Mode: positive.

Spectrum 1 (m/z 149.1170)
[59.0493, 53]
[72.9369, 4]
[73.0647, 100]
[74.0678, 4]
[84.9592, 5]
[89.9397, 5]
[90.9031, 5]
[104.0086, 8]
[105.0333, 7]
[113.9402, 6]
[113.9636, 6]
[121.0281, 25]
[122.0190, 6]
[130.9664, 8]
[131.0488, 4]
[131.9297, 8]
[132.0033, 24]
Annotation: C7H17O3+; most likely C7H16O3 as [M+H]+. No structure assigned. Likely class: Organooxygen compounds. Estimated probability 0.98. Observed at 340 s.

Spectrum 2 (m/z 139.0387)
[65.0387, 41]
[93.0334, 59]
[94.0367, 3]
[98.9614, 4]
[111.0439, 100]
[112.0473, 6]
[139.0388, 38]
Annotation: Composition C7H7O3+; not identified further. Estimated probability 1.00. Observed at 334 s.

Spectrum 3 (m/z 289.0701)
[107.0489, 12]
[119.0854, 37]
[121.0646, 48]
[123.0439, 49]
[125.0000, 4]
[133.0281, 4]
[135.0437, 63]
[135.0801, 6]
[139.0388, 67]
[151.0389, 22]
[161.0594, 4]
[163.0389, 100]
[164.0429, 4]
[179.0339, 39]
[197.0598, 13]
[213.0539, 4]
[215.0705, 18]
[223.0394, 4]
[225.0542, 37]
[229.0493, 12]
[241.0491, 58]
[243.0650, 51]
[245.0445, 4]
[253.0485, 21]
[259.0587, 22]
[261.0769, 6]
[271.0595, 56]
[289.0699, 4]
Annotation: C15H13O6+; most likely C15H12O6 as [M+H]+. No structure assigned. Estimated probability 0.94. Observed at 344 s.

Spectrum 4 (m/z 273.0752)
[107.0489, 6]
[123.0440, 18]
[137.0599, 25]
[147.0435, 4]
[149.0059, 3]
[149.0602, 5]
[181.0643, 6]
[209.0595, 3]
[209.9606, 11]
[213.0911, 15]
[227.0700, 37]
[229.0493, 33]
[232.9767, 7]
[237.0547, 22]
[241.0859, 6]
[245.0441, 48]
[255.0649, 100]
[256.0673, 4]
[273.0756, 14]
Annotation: C15H13O5+; most likely C15H12O5 as [M+H]+. No structure assigned. Estimated probability 0.86. Observed at 341 s.

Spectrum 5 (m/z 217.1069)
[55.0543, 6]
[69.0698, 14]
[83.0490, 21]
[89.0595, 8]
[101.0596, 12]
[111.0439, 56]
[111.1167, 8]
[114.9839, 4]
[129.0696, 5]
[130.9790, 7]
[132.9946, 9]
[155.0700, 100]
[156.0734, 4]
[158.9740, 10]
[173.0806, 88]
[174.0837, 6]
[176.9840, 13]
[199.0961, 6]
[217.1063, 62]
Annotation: Composition C10H17O5+; not identified further. Estimated probability 0.99. Observed at 334 s.

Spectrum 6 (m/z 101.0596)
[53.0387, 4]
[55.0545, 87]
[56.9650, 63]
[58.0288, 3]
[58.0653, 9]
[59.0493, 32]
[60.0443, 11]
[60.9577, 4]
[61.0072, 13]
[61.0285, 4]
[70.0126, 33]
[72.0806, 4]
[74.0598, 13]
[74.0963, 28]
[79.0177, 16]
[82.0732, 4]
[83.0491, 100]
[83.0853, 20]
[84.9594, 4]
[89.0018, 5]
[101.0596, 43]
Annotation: Composition C5H9O2+; not identified further. May be an in-source fragment. Estimated probability 1.00. Observed at 336 s.

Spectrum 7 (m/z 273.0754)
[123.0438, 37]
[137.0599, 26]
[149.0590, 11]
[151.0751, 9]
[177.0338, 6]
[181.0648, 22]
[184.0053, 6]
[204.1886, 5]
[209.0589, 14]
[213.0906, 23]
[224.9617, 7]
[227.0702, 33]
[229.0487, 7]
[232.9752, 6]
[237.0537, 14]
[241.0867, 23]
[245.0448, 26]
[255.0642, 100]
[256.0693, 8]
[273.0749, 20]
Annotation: C15H13O5+; most likely C15H12O5 as [M+H]+. No structure assigned. Estimated probability 0.85. Observed at 351 s.

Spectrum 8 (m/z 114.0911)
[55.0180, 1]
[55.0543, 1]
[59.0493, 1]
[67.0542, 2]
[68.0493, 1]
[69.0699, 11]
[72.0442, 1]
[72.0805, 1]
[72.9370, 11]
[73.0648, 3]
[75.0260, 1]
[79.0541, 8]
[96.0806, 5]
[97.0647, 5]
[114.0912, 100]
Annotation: Composition C6H12NO+; not identified further. Estimated probability 1.00. Observed at 352 s.

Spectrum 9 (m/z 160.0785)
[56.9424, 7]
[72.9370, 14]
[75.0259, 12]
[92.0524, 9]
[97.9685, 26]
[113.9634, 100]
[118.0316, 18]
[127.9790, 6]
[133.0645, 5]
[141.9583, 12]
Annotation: No annotation. Observed at 348 s.

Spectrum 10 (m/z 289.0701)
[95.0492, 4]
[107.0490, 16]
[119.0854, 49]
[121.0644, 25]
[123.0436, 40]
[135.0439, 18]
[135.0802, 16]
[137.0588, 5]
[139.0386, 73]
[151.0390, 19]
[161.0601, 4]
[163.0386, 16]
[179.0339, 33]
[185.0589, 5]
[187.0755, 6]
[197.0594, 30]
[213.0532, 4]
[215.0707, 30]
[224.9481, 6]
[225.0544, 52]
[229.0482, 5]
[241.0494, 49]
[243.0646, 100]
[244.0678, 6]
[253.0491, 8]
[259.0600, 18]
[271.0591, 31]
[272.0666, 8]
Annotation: Composition C15H13O6+; not identified further. Estimated probability 1.00. Observed at 333 s.

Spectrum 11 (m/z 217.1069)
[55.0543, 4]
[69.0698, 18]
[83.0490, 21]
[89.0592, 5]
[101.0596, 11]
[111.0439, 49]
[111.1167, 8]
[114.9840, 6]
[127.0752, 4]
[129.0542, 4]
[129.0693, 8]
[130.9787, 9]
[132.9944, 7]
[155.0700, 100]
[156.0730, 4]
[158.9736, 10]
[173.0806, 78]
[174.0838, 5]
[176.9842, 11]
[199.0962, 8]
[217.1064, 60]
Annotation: Composition C10H17O5+; not identified further. Estimated probability 0.99. Observed at 355 s.

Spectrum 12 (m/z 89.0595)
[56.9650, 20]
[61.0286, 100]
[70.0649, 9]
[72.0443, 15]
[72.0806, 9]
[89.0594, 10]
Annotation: Composition C4H9O2+; not identified further. May be an in-source fragment. Estimated probability 0.98. Observed at 334 s.

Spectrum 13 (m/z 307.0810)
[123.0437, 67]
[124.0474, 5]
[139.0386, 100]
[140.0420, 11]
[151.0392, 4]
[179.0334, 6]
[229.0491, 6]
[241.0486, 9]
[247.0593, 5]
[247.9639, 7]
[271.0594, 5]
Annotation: C15H15O7+; most likely C15H14O7 as [M+H]+. No structure assigned. Estimated probability 0.98. Observed at 342 s.

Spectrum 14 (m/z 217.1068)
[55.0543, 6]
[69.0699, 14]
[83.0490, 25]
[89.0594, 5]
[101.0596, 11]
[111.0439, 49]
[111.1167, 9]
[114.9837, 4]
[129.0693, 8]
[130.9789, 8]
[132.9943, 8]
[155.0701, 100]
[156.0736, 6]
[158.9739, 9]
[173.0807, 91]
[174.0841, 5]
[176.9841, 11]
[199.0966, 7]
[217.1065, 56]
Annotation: Composition C10H17O5+; not identified further. Estimated probability 0.99. Observed at 345 s.

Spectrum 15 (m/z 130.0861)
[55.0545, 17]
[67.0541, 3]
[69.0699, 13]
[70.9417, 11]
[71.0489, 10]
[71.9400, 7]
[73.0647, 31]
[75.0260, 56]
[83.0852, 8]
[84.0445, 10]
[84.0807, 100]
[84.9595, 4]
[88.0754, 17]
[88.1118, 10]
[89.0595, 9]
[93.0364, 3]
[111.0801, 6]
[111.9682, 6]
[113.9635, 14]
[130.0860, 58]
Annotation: C6H12NO2+; most likely C6H11NO2 as [M+H]+. No structure assigned. Estimated probability 0.98. Observed at 354 s.

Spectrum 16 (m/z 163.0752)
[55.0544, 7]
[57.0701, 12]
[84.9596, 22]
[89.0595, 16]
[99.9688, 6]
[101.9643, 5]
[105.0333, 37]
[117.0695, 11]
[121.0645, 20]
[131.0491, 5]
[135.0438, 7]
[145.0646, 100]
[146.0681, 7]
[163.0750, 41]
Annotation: C10H11O2+; most likely C10H10O2 as [M+H]+. No structure assigned. Estimated probability 0.93. Observed at 339 s.
Candidates for C10H10O2 [M+H]+, with the chance of each: Benzoylacetone, CC(=O)CC(=O)c1ccccc1 (35%) | 3-methoxy-2,3-dihydroinden-1-one, COC1CC(=O)c2ccccc21 (4%) | none of these (61%)

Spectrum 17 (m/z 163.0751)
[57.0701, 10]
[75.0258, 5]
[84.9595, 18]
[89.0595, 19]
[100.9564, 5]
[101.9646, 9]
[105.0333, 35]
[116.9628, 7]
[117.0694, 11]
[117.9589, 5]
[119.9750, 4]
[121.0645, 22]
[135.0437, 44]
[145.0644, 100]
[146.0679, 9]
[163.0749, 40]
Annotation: C10H11O2+; most likely C10H10O2 as [M+H]+. No structure assigned. Estimated probability 0.90. Observed at 349 s.
Candidates for C10H10O2 [M+H]+, with the chance of each: Benzoylacetone, CC(=O)CC(=O)c1ccccc1 (35%) | 3-methoxy-2,3-dihydroinden-1-one, COC1CC(=O)c2ccccc21 (4%) | none of these (61%)

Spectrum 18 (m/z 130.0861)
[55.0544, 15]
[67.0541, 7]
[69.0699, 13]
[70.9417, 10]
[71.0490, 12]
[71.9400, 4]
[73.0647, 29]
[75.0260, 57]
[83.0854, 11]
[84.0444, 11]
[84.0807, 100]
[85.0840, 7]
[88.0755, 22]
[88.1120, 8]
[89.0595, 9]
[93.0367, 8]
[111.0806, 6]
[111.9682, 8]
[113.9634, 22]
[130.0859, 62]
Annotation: C6H12NO2+; most likely C6H11NO2 as [M+H]+. No structure assigned. Estimated probability 0.98. Observed at 332 s.

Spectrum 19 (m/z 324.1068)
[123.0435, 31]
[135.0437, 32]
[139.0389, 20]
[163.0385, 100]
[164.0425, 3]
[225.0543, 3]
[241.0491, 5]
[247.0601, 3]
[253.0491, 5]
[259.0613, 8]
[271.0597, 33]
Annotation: C15H18NO7+; most likely C15H14O7 as [M+NH4]+. No structure assigned. Estimated probability 0.97. Observed at 345 s.
Candidates for C15H14O7 [M+NH4]+, with the chance of each: Leucocyanidin, Oc1cc(O)c2c(c1)OC(c1ccc(O)c(O)c1)C(O)C2O (14%) | Melacacidin, Oc1ccc(C2Oc3c(ccc(O)c3O)C(O)C2O)cc1O (11%) | none of these (75%)

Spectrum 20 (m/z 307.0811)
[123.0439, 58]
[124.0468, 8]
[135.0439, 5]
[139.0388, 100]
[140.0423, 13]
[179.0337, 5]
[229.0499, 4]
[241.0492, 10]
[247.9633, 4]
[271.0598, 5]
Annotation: Composition C15H15O7+; not identified further. Estimated probability 1.00. Observed at 352 s.

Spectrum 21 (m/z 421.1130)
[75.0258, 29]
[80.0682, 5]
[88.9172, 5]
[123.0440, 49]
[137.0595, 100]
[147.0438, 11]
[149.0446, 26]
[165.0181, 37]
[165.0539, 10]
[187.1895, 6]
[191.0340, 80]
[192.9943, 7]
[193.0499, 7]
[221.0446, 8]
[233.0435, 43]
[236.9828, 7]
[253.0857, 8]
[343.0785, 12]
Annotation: Unassigned. Observed at 345 s.

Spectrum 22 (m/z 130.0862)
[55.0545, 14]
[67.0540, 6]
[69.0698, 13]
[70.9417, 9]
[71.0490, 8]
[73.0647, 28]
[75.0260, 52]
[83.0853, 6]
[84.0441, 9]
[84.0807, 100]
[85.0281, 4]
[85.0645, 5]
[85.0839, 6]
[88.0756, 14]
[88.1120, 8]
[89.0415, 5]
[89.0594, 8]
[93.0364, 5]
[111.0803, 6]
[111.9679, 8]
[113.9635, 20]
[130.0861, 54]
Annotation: C6H12NO2+; most likely C6H11NO2 as [M+H]+. No structure assigned. Estimated probability 0.98. Observed at 343 s.

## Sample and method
Organisms in the study include: Aspergillaceae sp., Meruliaceae sp.
MS platform: Q Exactive Plus
Preparation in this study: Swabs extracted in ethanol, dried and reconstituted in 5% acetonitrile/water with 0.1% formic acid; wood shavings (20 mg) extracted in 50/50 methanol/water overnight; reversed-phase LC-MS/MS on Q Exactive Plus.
Extract: 50/50 methanol/water
Material: unwetted wood shavings
Project: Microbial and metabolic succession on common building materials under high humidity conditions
Tags: metabolomics, built environment, wood
Accession: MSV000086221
